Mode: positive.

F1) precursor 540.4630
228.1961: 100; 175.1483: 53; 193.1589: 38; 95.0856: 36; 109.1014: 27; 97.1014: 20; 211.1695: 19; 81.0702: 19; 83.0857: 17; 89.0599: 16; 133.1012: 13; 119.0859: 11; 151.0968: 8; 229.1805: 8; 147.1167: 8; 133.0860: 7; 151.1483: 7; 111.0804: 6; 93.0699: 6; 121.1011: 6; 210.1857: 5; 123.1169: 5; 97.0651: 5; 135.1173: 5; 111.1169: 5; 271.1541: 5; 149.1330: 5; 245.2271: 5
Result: Ion formula probably C32H62NO5+. Estimated probability 0.76. RT = 12.7 min.
Fragment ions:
81.0702 C6H9+
83.0857 C6H11+
93.0699 C7H9+
95.0856 C7H11+
97.0651 C6H9O+
97.1014 C7H13+
109.1014 C8H13+
111.0804 C7H11O+
111.1169 C8H15+
119.0859 C9H11+
123.1169 C9H15+
135.1173 C10H15+
147.1167 C11H15+
149.1330 C11H17+
151.0968 C6H15O4+
151.1483 C11H19+
175.1483 C13H19+
193.1589 C13H21O+
210.1857 C13H24NO+
211.1695 C13H23O2+
228.1961 C13H26NO2+
229.1805 C13H25O3+
245.2271 C18H29+
271.1541 C14H23O5+

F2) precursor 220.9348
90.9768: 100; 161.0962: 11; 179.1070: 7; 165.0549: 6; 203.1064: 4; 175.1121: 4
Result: Unknown. RT = 13.9 min

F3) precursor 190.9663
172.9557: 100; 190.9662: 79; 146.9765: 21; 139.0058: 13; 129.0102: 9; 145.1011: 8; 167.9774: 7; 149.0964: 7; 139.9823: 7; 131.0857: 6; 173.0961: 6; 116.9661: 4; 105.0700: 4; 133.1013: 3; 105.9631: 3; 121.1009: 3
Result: C7H5Cl2O2+; most likely C7H4Cl2O2 as [M+H]+. No structure assigned. Class: Benzene and substituted derivatives. Estimated probability 0.97. RT = 14.0 min.
Ranked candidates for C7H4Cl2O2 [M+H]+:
2,4-Dichlorobenzoic acid, O=C(O)c1ccc(Cl)cc1Cl: 38%
2,6-dichlorobenzoic acid, O=C(O)c1c(Cl)cccc1Cl: 10%
2,5-dichlorobenzoic acid, O=C(O)c1cc(Cl)ccc1Cl: 9%
3,4-dichlorobenzoic acid, O=C(O)c1ccc(Cl)c(Cl)c1: 5%
2,3-dichlorobenzoic acid, O=C(O)c1cccc(Cl)c1Cl: 5%
not listed: 33%
Fragment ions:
146.9765 C6H5Cl2+ (CO2 lost)
172.9557 C7H3Cl2O+ (H2O lost)
190.9662 C7H5Cl2O2+ precursor

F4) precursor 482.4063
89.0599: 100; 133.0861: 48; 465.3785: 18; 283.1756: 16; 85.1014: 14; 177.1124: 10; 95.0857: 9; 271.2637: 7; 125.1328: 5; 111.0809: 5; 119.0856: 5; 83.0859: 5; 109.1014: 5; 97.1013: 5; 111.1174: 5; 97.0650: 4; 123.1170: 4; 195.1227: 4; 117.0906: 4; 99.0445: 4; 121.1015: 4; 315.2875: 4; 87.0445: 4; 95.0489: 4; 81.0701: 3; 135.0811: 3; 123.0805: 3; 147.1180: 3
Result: C25H56NO7+; most likely C25H52O7 as [M+NH4]+. No structure assigned. Class: Organooxygen compounds. Estimated probability 0.95. RT = 12.0 min.
Ranked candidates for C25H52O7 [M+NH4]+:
CCCCCCCCCCCCCOCCOCCOCCOCCOCCOCCO: 30%
CC(C)CCCCCCCCCCOCCOCCOCCOCCOCCOCCO: 9%
not listed: 61%
Fragment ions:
83.0859 C6H11+
85.1014 C6H13+
95.0857 C7H11+
97.0650 C6H9O+
97.1013 C7H13+
109.1014 C8H13+
111.0809 C7H11O+
111.1174 C8H15+
117.0906 C6H13O2+
119.0856 C9H11+
123.1170 C9H15+
125.1328 C9H17+
195.1227 C8H19O5+
283.1756 C12H27O7+ (C13H29N lost)
465.3785 C25H53O7+ (NH3 lost)

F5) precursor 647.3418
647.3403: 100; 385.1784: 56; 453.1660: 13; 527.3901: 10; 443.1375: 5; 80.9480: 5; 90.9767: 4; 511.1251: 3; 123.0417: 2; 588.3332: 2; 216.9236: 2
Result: Unknown. RT = 13.1 min

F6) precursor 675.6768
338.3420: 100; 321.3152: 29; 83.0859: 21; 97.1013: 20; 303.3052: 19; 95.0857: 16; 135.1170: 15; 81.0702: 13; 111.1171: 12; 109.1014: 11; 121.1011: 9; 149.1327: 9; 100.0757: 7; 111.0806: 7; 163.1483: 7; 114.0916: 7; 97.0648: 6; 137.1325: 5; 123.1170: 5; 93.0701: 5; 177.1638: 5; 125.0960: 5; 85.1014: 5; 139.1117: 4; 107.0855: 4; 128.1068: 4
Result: The ion is C44H87N2O2+. Class: Fatty Acyls. Estimated probability 0.99. RT = 12.5 min.
Fragment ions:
81.0702 C6H9+
83.0859 C6H11+
85.1014 C6H13+
93.0701 C7H9+
95.0857 C7H11+
97.0648 C6H9O+
97.1013 C7H13+
100.0757 C5H10NO+
109.1014 C8H13+
111.0806 C7H11O+
111.1171 C8H15+
114.0916 C6H12NO+
123.1170 C9H15+
125.0960 C8H13O+
135.1170 C10H15+
137.1325 C10H17+
149.1327 C11H17+
163.1483 C12H19+
177.1638 C13H21+
303.3052 C22H39+
321.3152 C22H41O+
338.3420 C22H44NO+

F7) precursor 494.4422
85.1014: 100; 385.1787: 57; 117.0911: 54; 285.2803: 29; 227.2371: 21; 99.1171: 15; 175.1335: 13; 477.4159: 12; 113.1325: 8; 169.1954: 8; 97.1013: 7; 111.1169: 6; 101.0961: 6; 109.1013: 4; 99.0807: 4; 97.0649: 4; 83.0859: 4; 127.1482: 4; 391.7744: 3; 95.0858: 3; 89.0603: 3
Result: C27H60NO6+; most likely C27H56O6 as [M+NH4]+. No structure assigned. Class: Organooxygen compounds. Estimated probability 0.96. RT = 12.1 min.
Ranked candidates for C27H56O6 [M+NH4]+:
CCCCCCCCCCCCOCC(C)OCC(C)OCC(C)OCC(C)OCC(C)O (in silico): 20%
CCCCCCCCCCCCOC(C)COC(C)COC(C)COC(C)COC(C)CO: 7%
not listed: 73%
Fragment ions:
85.1014 C6H13+
97.1013 C7H13+
99.0807 C6H11O+
99.1171 C7H15+
101.0961 C6H13O+
109.1013 C8H13+
111.1169 C8H15+
113.1325 C8H17+
117.0911 C6H13O2+
169.1954 C12H25+
175.1335 C9H19O3+
227.2371 C15H31O+
477.4159 C27H57O6+ (NH3 lost)

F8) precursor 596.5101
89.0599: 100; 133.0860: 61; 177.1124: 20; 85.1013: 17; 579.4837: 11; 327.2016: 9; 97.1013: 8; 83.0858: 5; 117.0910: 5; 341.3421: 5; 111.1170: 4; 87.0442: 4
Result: C32H70NO8+; most likely C32H66O8 as [M+NH4]+. No structure assigned. Class: Organooxygen compounds. Estimated probability 0.97. RT = 12.6 min.
Ranked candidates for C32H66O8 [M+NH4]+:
CCCCCCCCCCCCCCCCCCOCCOCCOCCOCCOCCOCCOCCO: 51%
not listed: 49%
Fragment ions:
83.0858 C6H11+
85.1013 C6H13+
97.1013 C7H13+
117.0910 C6H13O2+
327.2016 C14H31O8+
579.4837 C32H67O8+ (NH3 lost)

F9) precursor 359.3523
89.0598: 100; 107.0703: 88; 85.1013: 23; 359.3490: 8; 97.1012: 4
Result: C22H47O3+; most likely C22H46O3 as [M+H]+. No structure assigned. Estimated probability 0.98. RT = 12.8 min.
Ranked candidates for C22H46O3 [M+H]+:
2-(2-octadecoxyethoxy)ethanol, CCCCCCCCCCCCCCCCCCOCCOCCO: 42%
2-[2-(16-methylheptadecoxy)ethoxy]ethanol, CC(C)CCCCCCCCCCCCCCCOCCOCCO: 6%
not listed: 52%
Fragment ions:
85.1013 C6H13+
107.0703 C4H11O3+
359.3490 C22H47O3+ precursor

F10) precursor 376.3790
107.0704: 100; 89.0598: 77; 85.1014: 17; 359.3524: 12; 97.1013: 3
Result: C22H50NO3+; most likely C22H46O3 as [M+NH4]+. No structure assigned. Estimated probability 0.94. RT = 12.8 min.
Ranked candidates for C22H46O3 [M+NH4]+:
2-(2-octadecoxyethoxy)ethanol, CCCCCCCCCCCCCCCCCCOCCOCCO: 42%
2-[2-(16-methylheptadecoxy)ethoxy]ethanol, CC(C)CCCCCCCCCCCCCCCOCCOCCO: 16%
not listed: 42%
Fragment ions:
85.1014 C6H13+
107.0704 C4H11O3+
359.3524 C22H47O3+ (NH3 lost)

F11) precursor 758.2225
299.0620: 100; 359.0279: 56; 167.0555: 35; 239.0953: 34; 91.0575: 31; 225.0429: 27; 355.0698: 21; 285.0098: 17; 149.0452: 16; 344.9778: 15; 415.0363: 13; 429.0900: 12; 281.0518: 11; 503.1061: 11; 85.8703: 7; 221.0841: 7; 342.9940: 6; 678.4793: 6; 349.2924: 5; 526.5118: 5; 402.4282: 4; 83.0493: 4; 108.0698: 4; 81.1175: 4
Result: Unassigned. RT = 13.1 min

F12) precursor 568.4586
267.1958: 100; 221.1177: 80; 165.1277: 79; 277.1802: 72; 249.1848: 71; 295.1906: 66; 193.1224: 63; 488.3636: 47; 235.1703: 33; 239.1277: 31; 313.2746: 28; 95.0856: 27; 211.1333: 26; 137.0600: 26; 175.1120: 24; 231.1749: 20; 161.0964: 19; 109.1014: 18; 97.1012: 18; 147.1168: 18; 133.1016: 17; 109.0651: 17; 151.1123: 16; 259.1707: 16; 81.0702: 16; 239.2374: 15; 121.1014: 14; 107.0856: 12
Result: C33H62NO6+; most likely C33H58O6 as [M+NH4]+. No structure assigned. Estimated probability 0.99. RT = 12.4 min.
Fragment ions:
81.0702 C6H9+
95.0856 C7H11+
97.1012 C7H13+
107.0856 C8H11+
109.0651 C7H9O+
109.1014 C8H13+
137.0600 C8H9O2+
147.1168 C11H15+
151.1123 C10H15O+
161.0964 C11H13O+
165.1277 C11H17O+
175.1120 C12H15O+
193.1224 C12H17O2+
211.1333 C12H19O3+
221.1177 C13H17O3+
231.1749 C16H23O+
235.1703 C15H23O2+
239.1277 C13H19O4+
239.2374 C16H31O+
249.1848 C16H25O2+
267.1958 C16H27O3+
277.1802 C17H25O3+
295.1906 C17H27O4+
313.2746 C19H37O3+

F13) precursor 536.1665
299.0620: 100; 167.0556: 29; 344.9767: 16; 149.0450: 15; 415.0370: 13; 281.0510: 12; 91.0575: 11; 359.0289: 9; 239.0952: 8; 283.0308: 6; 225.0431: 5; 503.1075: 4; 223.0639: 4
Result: No confident match or formula. RT = 12.1 min

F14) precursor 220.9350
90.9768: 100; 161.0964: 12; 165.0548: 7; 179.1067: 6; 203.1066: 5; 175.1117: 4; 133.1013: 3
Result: Not annotated. RT = 13.9 min

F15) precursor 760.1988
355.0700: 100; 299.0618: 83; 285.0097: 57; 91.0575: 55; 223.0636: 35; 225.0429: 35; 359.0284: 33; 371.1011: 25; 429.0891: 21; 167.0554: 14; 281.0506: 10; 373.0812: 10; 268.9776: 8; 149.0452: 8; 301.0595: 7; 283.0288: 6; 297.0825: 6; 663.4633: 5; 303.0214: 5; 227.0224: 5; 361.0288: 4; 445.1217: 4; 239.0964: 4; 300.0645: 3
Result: Not annotated. RT = 12.7 min

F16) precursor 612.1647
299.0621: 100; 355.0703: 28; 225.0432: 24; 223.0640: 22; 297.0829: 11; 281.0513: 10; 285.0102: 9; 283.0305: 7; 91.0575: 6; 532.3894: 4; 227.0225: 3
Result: Unknown. RT = 12.3 min

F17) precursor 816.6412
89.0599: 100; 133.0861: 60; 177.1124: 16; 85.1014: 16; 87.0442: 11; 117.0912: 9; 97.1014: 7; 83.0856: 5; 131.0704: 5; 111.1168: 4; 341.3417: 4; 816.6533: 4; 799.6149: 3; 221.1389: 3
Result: C42H90NO13+; most likely C42H86O13 as [M+NH4]+. No structure assigned. Class: Organooxygen compounds. Estimated probability 0.97. RT = 12.5 min.
Ranked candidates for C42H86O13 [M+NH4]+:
CCCCCCCCCCCCCCCCCCOCCOCCOCCOCCOCCOCCOCCOCCOCCOCCOCCOCCO: 30%
not listed: 70%
Fragment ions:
83.0856 C6H11+
85.1014 C6H13+
87.0442 C4H7O2+
89.0599 C4H9O2+
97.1014 C7H13+
111.1168 C8H15+
117.0912 C6H13O2+
131.0704 C6H11O3+
177.1124 C8H17O4+

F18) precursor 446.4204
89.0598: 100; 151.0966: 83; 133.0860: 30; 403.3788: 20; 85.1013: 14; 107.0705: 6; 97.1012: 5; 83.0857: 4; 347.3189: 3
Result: The ion is C26H56NO4+. Another ion of the same compound would help confirm this. Estimated probability 0.93. RT = 12.7 min.
Fragment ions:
83.0857 C6H11+
85.1013 C6H13+
97.1012 C7H13+
107.0705 C4H11O3+
151.0966 C6H15O4+
403.3788 C24H51O4+ (C2H5N lost)

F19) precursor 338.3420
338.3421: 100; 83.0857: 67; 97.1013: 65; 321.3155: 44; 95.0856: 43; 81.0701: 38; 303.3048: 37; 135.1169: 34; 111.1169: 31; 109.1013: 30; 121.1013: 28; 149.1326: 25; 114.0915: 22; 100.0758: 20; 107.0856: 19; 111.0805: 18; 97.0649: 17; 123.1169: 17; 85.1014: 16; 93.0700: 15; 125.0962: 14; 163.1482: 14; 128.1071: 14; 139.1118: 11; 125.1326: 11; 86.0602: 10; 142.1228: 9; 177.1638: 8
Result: The ion is C22H44NO+. Class: Fatty Acyls. May be an in-source fragment. Estimated probability 1.00. RT = 12.5 min.
Fragment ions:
81.0701 C6H9+
83.0857 C6H11+
85.1014 C6H13+
86.0602 C4H8NO+
93.0700 C7H9+
95.0856 C7H11+
97.0649 C6H9O+
97.1013 C7H13+
100.0758 C5H10NO+
107.0856 C8H11+
109.1013 C8H13+
111.0805 C7H11O+
111.1169 C8H15+
114.0915 C6H12NO+
123.1169 C9H15+
125.0962 C8H13O+
125.1326 C9H17+
128.1071 C7H14NO+
135.1169 C10H15+
139.1118 C9H15O+ (C13H29N lost)
142.1228 C8H16NO+ (C14H28 lost)
149.1326 C11H17+ (C11H27NO lost)
163.1482 C12H19+ (C10H25NO lost)
177.1638 C13H21+ (C9H23NO lost)
303.3048 C22H39+ (H2O + NH3 lost)
321.3155 C22H41O+ (NH3 lost)
338.3421 C22H44NO+ precursor

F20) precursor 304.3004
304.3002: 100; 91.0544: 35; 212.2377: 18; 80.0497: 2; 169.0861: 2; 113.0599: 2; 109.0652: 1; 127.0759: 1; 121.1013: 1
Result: [M]+ of C21H38N: Benzododecinium, CCCCCCCCCCCC[N+](C)(C)Cc1ccccc1, or an isomer much like it. Class: Benzene and substituted derivatives. Estimated probability 0.94. RT = 12.2 min.
Ranked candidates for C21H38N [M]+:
Benzododecinium, CCCCCCCCCCCC[N+](C)(C)Cc1ccccc1: 47%
not listed: 53%
Fragment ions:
80.0497 C5H6N+
91.0544 C7H7+
212.2377 C14H30N+ (C7H8 lost)
304.3002 C21H38N+ precursor

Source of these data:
Source given for the study: environmental samples
Acquired on: Q Exactive
Preparation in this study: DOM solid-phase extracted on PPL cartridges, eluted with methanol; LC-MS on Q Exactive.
Setting: water depth 2 m
Material: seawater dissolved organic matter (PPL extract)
Extract: PPL solid-phase extraction, methanol
Title: DOM - Patagonia Fjord
